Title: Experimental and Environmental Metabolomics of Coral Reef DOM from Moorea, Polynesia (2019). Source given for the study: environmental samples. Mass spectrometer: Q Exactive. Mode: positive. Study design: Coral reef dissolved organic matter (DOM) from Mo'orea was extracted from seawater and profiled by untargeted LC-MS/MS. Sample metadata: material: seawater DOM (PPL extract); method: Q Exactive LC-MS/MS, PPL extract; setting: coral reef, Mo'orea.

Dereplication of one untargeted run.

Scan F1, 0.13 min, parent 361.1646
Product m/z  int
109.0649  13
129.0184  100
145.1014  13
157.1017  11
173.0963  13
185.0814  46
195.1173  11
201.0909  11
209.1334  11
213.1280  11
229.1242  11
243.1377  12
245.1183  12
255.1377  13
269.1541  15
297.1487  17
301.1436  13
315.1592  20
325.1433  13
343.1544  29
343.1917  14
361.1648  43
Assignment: C20H25O6+; most likely C20H24O6 as [M+H]+. No structure assigned.
Fragment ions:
m/z 109.0649 C7H9O+
m/z 129.0184 C5H5O4+
m/z 145.1014 C11H13+
m/z 157.1017 C12H13+
m/z 173.0963 C12H13O+ (loss of C8H12O5)
m/z 185.0814 C9H13O4+ (loss of C11H12O2)
m/z 195.1173 C15H15+ (loss of C5H10O6)
m/z 201.0909 C13H13O2+ (loss of C7H12O4)
m/z 209.1334 C16H17+ (loss of C4H8O6)
m/z 213.1280 C15H17O+ (loss of C5H8O5)
m/z 243.1377 C16H19O2+ (loss of C4H6O4)
m/z 245.1183 C15H17O3+ (loss of C5H8O3)
m/z 255.1377 C17H19O2+ (loss of C3H6O4)
m/z 269.1541 C18H21O2+ (loss of C2H4O4)
m/z 297.1487 C19H21O3+ (loss of CH2O2 + H2O)
m/z 301.1436 C18H21O4+ (loss of C2H4O2)
m/z 315.1592 C19H23O4+ (loss of CH2O2)
m/z 325.1433 C20H21O4+ (loss of 2 H2O)
m/z 343.1544 C20H23O5+ (loss of H2O)
m/z 361.1648 C20H25O6+ precursor

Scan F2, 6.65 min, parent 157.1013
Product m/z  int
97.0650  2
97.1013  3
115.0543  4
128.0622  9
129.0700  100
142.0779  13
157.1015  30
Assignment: Composition C12H13+; not identified further.
Fragment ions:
m/z 129.0700 C10H9+ (loss of C2H4)
m/z 142.0779 C11H10+•
m/z 157.1015 C12H13+ precursor

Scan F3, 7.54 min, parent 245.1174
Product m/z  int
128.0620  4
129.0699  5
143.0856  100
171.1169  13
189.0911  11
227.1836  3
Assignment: Composition C15H17O3+; not identified further.
Fragment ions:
m/z 129.0699 C10H9+ (loss of C5H8O3)
m/z 143.0856 C11H11+ (loss of C4H6O3)
m/z 171.1169 C13H15+ (loss of C2H2O3)
m/z 189.0911 C12H13O2+ (loss of C3H4O)

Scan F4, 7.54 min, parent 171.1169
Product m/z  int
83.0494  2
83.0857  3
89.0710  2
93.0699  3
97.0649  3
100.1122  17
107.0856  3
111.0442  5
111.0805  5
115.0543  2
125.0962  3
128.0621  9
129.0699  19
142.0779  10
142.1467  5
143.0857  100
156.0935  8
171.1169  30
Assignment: Composition C13H15+; not identified further.
Fragment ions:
m/z 129.0699 C10H9+ (loss of C3H6)
m/z 142.0779 C11H10+•
m/z 143.0857 C11H11+ (loss of C2H4)
m/z 171.1169 C13H15+ precursor

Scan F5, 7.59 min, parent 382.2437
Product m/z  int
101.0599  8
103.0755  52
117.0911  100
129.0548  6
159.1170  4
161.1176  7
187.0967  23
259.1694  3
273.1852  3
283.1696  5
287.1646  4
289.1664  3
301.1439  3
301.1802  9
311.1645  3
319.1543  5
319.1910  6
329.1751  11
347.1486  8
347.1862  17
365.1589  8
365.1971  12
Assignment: C17H36NO8+; most likely C17H32O8 as [M+NH4]+. No structure assigned.
Fragment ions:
m/z 101.0599 C5H9O2+
m/z 103.0755 C5H11O2+
m/z 117.0911 C6H13O2+
m/z 129.0548 C6H9O3+
m/z 161.1176 C8H17O3+
m/z 187.0967 C9H15O4+ (loss of C8H21NO4)

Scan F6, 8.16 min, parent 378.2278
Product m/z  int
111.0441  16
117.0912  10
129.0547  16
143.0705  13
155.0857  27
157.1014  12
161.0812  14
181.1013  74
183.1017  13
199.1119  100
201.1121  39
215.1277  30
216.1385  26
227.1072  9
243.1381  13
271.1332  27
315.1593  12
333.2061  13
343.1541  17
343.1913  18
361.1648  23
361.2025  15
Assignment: Composition C21H32NO5+; not identified further.
Fragment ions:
m/z 111.0441 C6H7O2+
m/z 117.0912 C6H13O2+
m/z 129.0547 C6H9O3+
m/z 143.0705 C7H11O3+
m/z 155.0857 C12H11+
m/z 157.1014 C12H13+
m/z 161.0812 C7H13O4+
m/z 181.1013 C14H13+ (loss of C7H19NO5)
m/z 183.1017 C10H15O3+ (loss of C11H17NO2)
m/z 199.1119 C14H15O+ (loss of C7H17NO4)
m/z 201.1121 C10H17O4+ (loss of C11H15NO)
m/z 215.1277 C11H19O4+ (loss of C10H13NO)
m/z 216.1385 C14H18NO+ (loss of C7H14O4)
m/z 243.1381 C16H19O2+ (loss of C5H13NO3)
m/z 315.1593 C19H23O4+ (loss of C2H9NO)
m/z 333.2061 C20H29O4+ (loss of CH3NO)
m/z 343.1913 C21H27O4+ (loss of H2O + NH3)

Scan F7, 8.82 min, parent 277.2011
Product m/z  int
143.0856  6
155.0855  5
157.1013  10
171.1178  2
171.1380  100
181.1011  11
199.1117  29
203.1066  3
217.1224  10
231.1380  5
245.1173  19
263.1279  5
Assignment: C14H29O5+; most likely C14H28O5 as [M+H]+. No structure assigned. Class: Fatty Acyls.
Fragment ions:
m/z 143.0856 C11H11+ (loss of C3H18O5)
m/z 171.1380 C10H19O2+ (loss of C4H10O3)

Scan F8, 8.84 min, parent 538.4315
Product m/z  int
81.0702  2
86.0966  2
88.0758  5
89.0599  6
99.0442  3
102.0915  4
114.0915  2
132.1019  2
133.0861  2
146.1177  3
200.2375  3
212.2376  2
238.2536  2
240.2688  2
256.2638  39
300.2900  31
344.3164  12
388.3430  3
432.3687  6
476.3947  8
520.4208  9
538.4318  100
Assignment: Best ion formula, uncertain: C28H60NO8+.
Fragment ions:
m/z 81.0702 C6H9+
m/z 86.0966 C5H12N+
m/z 88.0758 C4H10NO+
m/z 99.0442 C5H7O2+
m/z 102.0915 C5H12NO+
m/z 114.0915 C6H12NO+
m/z 132.1019 C6H14NO2+
m/z 146.1177 C7H16NO2+
m/z 200.2375 C13H30N+
m/z 212.2376 C14H30N+
m/z 238.2536 C16H32N+
m/z 240.2688 C16H34N+
m/z 256.2638 C16H34NO+
m/z 300.2900 C18H38NO2+
m/z 344.3164 C20H42NO3+ (loss of C8H18O5)
m/z 388.3430 C22H46NO4+ (loss of C6H14O4)
m/z 432.3687 C24H50NO5+ (loss of C4H10O3)
m/z 476.3947 C26H54NO6+ (loss of C2H6O2)
m/z 520.4208 C28H58NO7+ (loss of H2O)
m/z 538.4318 C28H60NO8+ precursor
Candidates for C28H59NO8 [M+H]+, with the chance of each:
0.20 CCCCCCCCCCCCN(CCOCCOCCOCCO)CCOCCOCCOCCO
0.06 CCCCCCCCCCCCN(CCOCCO)CCOCCOCCOCCOCCOCCO (in silico)
0.74 not listed

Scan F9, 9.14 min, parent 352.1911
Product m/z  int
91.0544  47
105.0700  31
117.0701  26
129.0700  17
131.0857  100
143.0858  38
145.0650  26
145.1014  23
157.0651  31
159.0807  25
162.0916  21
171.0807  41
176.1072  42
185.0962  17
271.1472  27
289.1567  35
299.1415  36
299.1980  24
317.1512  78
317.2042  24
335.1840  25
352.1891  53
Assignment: Composition C22H26NO3+; not identified further.
Fragment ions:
m/z 91.0544 C7H7+
m/z 105.0700 C8H9+
m/z 117.0701 C9H9+
m/z 129.0700 C10H9+
m/z 131.0857 C10H11+
m/z 143.0858 C11H11+
m/z 145.0650 C10H9O+
m/z 145.1014 C11H13+
m/z 157.0651 C11H9O+ (loss of C11H17NO2)
m/z 159.0807 C11H11O+ (loss of C11H15NO2)
m/z 162.0916 C10H12NO+ (loss of C12H14O2)
m/z 171.0807 C12H11O+ (loss of C10H15NO2)
m/z 176.1072 C11H14NO+ (loss of C11H12O2)
m/z 185.0962 C13H13O+ (loss of C9H13NO2)
m/z 352.1891 C22H26NO3+ precursor

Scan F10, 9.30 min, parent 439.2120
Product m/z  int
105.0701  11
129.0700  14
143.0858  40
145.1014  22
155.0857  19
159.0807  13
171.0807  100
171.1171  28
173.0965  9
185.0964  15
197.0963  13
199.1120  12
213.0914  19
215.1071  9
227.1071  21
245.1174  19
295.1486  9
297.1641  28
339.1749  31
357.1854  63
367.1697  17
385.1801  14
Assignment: Composition C26H31O6+; not identified further.
Fragment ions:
m/z 105.0701 C8H9+
m/z 129.0700 C10H9+
m/z 143.0858 C11H11+
m/z 145.1014 C11H13+
m/z 155.0857 C12H11+
m/z 159.0807 C11H11O+
m/z 171.0807 C12H11O+
m/z 171.1171 C13H15+
m/z 173.0965 C12H13O+
m/z 185.0964 C13H13O+
m/z 197.0963 C14H13O+
m/z 199.1120 C14H15O+
m/z 213.0914 C14H13O2+
m/z 215.1071 C14H15O2+
m/z 227.1071 C15H15O2+
m/z 245.1174 C15H17O3+ (loss of C11H14O3)
m/z 295.1486 C23H19+ (loss of C3H12O6)
m/z 297.1641 C23H21+ (loss of C3H10O6)
m/z 339.1749 C25H23O+ (loss of CH8O5)
m/z 357.1854 C25H25O2+ (loss of CH6O4)
m/z 367.1697 C26H23O2+ (loss of H8O4)
m/z 385.1801 C26H25O3+ (loss of 3 H2O)

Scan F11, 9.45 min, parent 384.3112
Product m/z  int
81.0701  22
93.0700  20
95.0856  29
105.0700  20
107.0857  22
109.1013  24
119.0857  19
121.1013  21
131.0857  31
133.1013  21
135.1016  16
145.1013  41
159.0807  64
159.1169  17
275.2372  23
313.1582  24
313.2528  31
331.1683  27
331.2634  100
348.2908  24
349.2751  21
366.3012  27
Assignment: Composition C22H42NO4+; not identified further.
Fragment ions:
m/z 81.0701 C6H9+
m/z 93.0700 C7H9+
m/z 95.0856 C7H11+
m/z 105.0700 C8H9+
m/z 107.0857 C8H11+
m/z 109.1013 C8H13+
m/z 119.0857 C9H11+
m/z 121.1013 C9H13+
m/z 131.0857 C10H11+
m/z 133.1013 C10H13+
m/z 135.1016 C6H15O3+
m/z 145.1013 C11H13+
m/z 159.0807 C11H11O+
m/z 159.1169 C12H15+
m/z 275.2372 C19H31O+ (loss of C3H11NO3)
m/z 313.2528 C22H33O+ (loss of H9NO3)
m/z 331.2634 C22H35O2+ (loss of 2 H2O + NH3)
m/z 348.2908 C22H38NO2+ (loss of 2 H2O)
m/z 349.2751 C22H37O3+ (loss of H2O + NH3)
m/z 366.3012 C22H40NO3+ (loss of H2O)

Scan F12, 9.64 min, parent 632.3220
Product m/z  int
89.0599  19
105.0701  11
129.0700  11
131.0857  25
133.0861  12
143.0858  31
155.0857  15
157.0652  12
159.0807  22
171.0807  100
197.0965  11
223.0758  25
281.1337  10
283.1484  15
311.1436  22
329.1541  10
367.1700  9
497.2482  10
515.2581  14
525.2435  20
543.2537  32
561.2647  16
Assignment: C37H46NO8+; most likely C37H42O8 as [M+NH4]+. No structure assigned.
Fragment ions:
m/z 105.0701 C8H9+
m/z 129.0700 C10H9+
m/z 131.0857 C10H11+
m/z 143.0858 C11H11+
m/z 155.0857 C12H11+
m/z 157.0652 C11H9O+
m/z 159.0807 C11H11O+
m/z 171.0807 C12H11O+
m/z 197.0965 C14H13O+
m/z 223.0758 C15H11O2+
m/z 281.1337 C22H17+
m/z 283.1484 C22H19+
m/z 311.1436 C23H19O+
m/z 329.1541 C23H21O2+
m/z 367.1700 C26H23O2+
m/z 497.2482 C36H33O2+ (loss of CH13NO6)
m/z 515.2581 C36H35O3+ (loss of CH11NO5)
m/z 543.2537 C37H35O4+ (loss of H11NO4)
m/z 561.2647 C37H37O5+ (loss of H9NO3)

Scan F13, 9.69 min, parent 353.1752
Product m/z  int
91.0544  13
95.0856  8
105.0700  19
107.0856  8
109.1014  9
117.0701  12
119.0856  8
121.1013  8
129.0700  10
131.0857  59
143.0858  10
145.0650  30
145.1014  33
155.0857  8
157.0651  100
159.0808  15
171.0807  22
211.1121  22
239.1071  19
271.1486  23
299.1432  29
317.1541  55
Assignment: C22H25O4+; most likely C22H24O4 as [M+H]+. No structure assigned.
Fragment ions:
m/z 91.0544 C7H7+
m/z 95.0856 C7H11+
m/z 105.0700 C8H9+
m/z 107.0856 C8H11+
m/z 109.1014 C8H13+
m/z 117.0701 C9H9+
m/z 119.0856 C9H11+
m/z 121.1013 C9H13+
m/z 129.0700 C10H9+
m/z 131.0857 C10H11+
m/z 143.0858 C11H11+
m/z 145.0650 C10H9O+
m/z 145.1014 C11H13+
m/z 155.0857 C12H11+ (loss of C10H14O4)
m/z 157.0651 C11H9O+ (loss of C11H16O3)
m/z 159.0808 C11H11O+ (loss of C11H14O3)
m/z 171.0807 C12H11O+ (loss of C10H14O3)
m/z 211.1121 C15H15O+ (loss of C7H10O3)
m/z 239.1071 C16H15O2+ (loss of C6H10O2)
m/z 271.1486 C21H19+ (loss of CH6O4)
m/z 299.1432 C22H19O+ (loss of 3 H2O)
m/z 317.1541 C22H21O2+ (loss of 2 H2O)

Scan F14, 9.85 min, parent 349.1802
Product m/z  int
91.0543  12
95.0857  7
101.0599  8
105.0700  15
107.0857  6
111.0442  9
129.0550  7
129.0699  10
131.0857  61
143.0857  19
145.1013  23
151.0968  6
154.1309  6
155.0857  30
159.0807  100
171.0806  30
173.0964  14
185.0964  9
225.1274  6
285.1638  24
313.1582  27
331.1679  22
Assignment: Composition C23H25O3+; not identified further.
Fragment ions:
m/z 91.0543 C7H7+
m/z 95.0857 C7H11+
m/z 101.0599 C5H9O2+
m/z 105.0700 C8H9+
m/z 107.0857 C8H11+
m/z 111.0442 C6H7O2+
m/z 129.0550 C6H9O3+
m/z 129.0699 C10H9+
m/z 131.0857 C10H11+
m/z 143.0857 C11H11+
m/z 145.1013 C11H13+
m/z 155.0857 C12H11+ (loss of C11H14O3)
m/z 159.0807 C11H11O+ (loss of C12H14O2)
m/z 171.0806 C12H11O+ (loss of C11H14O2)
m/z 173.0964 C12H13O+ (loss of C11H12O2)
m/z 185.0964 C13H13O+ (loss of C10H12O2)
m/z 225.1274 C16H17O+ (loss of C7H8O2)
m/z 285.1638 C22H21+ (loss of CH2O2 + H2O)
m/z 313.1582 C23H21O+ (loss of 2 H2O)

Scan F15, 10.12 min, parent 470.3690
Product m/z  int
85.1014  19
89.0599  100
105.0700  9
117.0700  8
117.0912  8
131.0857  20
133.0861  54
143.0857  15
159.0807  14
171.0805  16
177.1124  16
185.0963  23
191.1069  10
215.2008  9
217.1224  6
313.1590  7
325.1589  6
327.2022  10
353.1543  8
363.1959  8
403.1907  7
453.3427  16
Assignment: C23H52NO8+; most likely C23H48O8 as [M+NH4]+. No structure assigned. Class: Organooxygen compounds.
Fragment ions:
m/z 85.1014 C6H13+
m/z 89.0599 C4H9O2+
m/z 105.0700 C8H9+
m/z 117.0700 C9H9+
m/z 117.0912 C6H13O2+
m/z 131.0857 C10H11+
m/z 133.0861 C6H13O3+
m/z 143.0857 C11H11+
m/z 159.0807 C11H11O+
m/z 171.0805 C12H11O+
m/z 177.1124 C8H17O4+
m/z 185.0963 C13H13O+
m/z 191.1069 C12H15O2+
m/z 215.2008 C13H27O2+
m/z 217.1224 C14H17O2+
m/z 327.2022 C14H31O8+ (loss of C9H21N)
m/z 453.3427 C23H49O8+ (loss of NH3)
Candidates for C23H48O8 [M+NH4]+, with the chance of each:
0.26 CCCCCCCCCOCCOCCOCCOCCOCCOCCOCCO
0.74 not listed

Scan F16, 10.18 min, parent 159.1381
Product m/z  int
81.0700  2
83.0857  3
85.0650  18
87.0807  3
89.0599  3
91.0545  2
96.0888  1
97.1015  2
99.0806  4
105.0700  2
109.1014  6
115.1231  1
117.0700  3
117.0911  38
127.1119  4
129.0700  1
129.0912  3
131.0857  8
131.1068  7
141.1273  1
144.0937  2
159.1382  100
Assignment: C9H19O2+; most likely C9H18O2 as [M+H]+. No structure assigned.
Fragment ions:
m/z 81.0700 C6H9+ (loss of C3H10O2)
m/z 83.0857 C6H11+ (loss of C3H8O2)
m/z 85.0650 C5H9O+ (loss of C4H10O)
m/z 87.0807 C5H11O+ (loss of C4H8O)
m/z 97.1015 C7H13+ (loss of C2H6O2)
m/z 99.0806 C6H11O+ (loss of C3H8O)
m/z 109.1014 C8H13+ (loss of CH6O2)
m/z 117.0911 C6H13O2+ (loss of C3H6)
m/z 127.1119 C8H15O+ (loss of CH4O)
m/z 129.0912 C7H13O2+ (loss of C2H6)
m/z 131.1068 C7H15O2+ (loss of C2H4)
m/z 159.1382 C9H19O2+ precursor

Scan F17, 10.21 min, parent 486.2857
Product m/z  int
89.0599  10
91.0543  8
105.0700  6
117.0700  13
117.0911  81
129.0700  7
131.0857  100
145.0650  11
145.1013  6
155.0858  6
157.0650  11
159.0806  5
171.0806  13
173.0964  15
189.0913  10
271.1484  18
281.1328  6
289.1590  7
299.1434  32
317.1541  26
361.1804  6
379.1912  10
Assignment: C28H40NO6+; most likely C28H36O6 as [M+NH4]+. No structure assigned.
Fragment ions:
m/z 91.0543 C7H7+
m/z 105.0700 C8H9+
m/z 117.0700 C9H9+
m/z 117.0911 C6H13O2+
m/z 129.0700 C10H9+
m/z 131.0857 C10H11+
m/z 145.0650 C10H9O+
m/z 145.1013 C11H13+
m/z 155.0858 C12H11+
m/z 157.0650 C11H9O+
m/z 159.0806 C11H11O+
m/z 171.0806 C12H11O+
m/z 173.0964 C12H13O+
m/z 189.0913 C12H13O2+

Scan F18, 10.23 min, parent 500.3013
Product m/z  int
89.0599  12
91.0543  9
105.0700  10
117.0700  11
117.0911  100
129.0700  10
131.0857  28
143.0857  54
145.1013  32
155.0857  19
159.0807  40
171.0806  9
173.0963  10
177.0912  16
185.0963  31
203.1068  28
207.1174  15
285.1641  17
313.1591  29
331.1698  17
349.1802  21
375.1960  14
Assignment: C29H42NO6+; most likely C29H38O6 as [M+NH4]+. No structure assigned.
Fragment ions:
m/z 91.0543 C7H7+
m/z 105.0700 C8H9+
m/z 117.0700 C9H9+
m/z 117.0911 C6H13O2+
m/z 129.0700 C10H9+
m/z 131.0857 C10H11+
m/z 143.0857 C11H11+
m/z 145.1013 C11H13+
m/z 155.0857 C12H11+
m/z 159.0807 C11H11O+
m/z 171.0806 C12H11O+
m/z 173.0963 C12H13O+
m/z 177.0912 C11H13O2+
m/z 185.0963 C13H13O+
m/z 203.1068 C13H15O2+
m/z 207.1174 C16H15+

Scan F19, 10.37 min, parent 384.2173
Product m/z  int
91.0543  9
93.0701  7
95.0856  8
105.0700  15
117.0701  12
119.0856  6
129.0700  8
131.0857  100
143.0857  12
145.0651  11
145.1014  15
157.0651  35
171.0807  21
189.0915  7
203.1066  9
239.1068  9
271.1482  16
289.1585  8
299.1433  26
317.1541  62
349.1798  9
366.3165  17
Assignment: C23H30NO4+; most likely C23H26O4 as [M+NH4]+. No structure assigned.
Fragment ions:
m/z 91.0543 C7H7+
m/z 93.0701 C7H9+
m/z 95.0856 C7H11+
m/z 105.0700 C8H9+
m/z 117.0701 C9H9+
m/z 119.0856 C9H11+
m/z 129.0700 C10H9+
m/z 131.0857 C10H11+
m/z 143.0857 C11H11+
m/z 145.0651 C10H9O+
m/z 145.1014 C11H13+
m/z 157.0651 C11H9O+
m/z 171.0807 C12H11O+
m/z 189.0915 C12H13O2+ (loss of C11H17NO2)
m/z 203.1066 C13H15O2+ (loss of C10H15NO2)
m/z 239.1068 C16H15O2+ (loss of C7H15NO2)
m/z 271.1482 C21H19+ (loss of C2H11NO4)
m/z 289.1585 C21H21O+ (loss of C2H9NO3)
m/z 299.1433 C22H19O+ (loss of CH11NO3)
m/z 317.1541 C22H21O2+ (loss of CH9NO2)
m/z 349.1798 C23H25O3+ (loss of H2O + NH3)

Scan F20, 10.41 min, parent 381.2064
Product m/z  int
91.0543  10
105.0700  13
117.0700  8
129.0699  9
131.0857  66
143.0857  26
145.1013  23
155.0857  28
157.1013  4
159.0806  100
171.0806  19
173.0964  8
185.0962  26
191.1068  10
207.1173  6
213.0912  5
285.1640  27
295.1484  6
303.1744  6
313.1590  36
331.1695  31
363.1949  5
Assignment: Composition C24H29O4+; not identified further.
Fragment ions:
m/z 91.0543 C7H7+
m/z 105.0700 C8H9+
m/z 117.0700 C9H9+
m/z 129.0699 C10H9+
m/z 131.0857 C10H11+
m/z 143.0857 C11H11+
m/z 145.1013 C11H13+
m/z 155.0857 C12H11+
m/z 157.1013 C12H13+
m/z 159.0806 C11H11O+
m/z 171.0806 C12H11O+
m/z 173.0964 C12H13O+
m/z 185.0962 C13H13O+ (loss of C11H16O3)
m/z 191.1068 C12H15O2+ (loss of C12H14O2)
m/z 207.1173 C16H15+ (loss of C8H14O4)
m/z 213.0912 C14H13O2+ (loss of C10H16O2)
m/z 285.1640 C22H21+ (loss of C2H8O4)
m/z 295.1484 C23H19+ (loss of CH10O4)
m/z 303.1744 C22H23O+ (loss of C2H6O3)
m/z 313.1590 C23H21O+ (loss of CH8O3)
m/z 331.1695 C23H23O2+ (loss of CH6O2)
m/z 363.1949 C24H27O3+ (loss of H2O)

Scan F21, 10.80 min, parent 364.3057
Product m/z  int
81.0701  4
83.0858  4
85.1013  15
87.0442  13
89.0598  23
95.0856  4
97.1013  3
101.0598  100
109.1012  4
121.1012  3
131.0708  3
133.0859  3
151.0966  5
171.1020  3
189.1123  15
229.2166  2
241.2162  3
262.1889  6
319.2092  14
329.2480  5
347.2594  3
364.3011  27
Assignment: C19H42NO5+; most likely C19H38O5 as [M+NH4]+. No structure assigned.
Fragment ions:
m/z 85.1013 C6H13+
m/z 87.0442 C4H7O2+
m/z 95.0856 C7H11+
m/z 101.0598 C5H9O2+
m/z 151.0966 C6H15O4+
m/z 189.1123 C9H17O4+ (loss of C10H25NO)
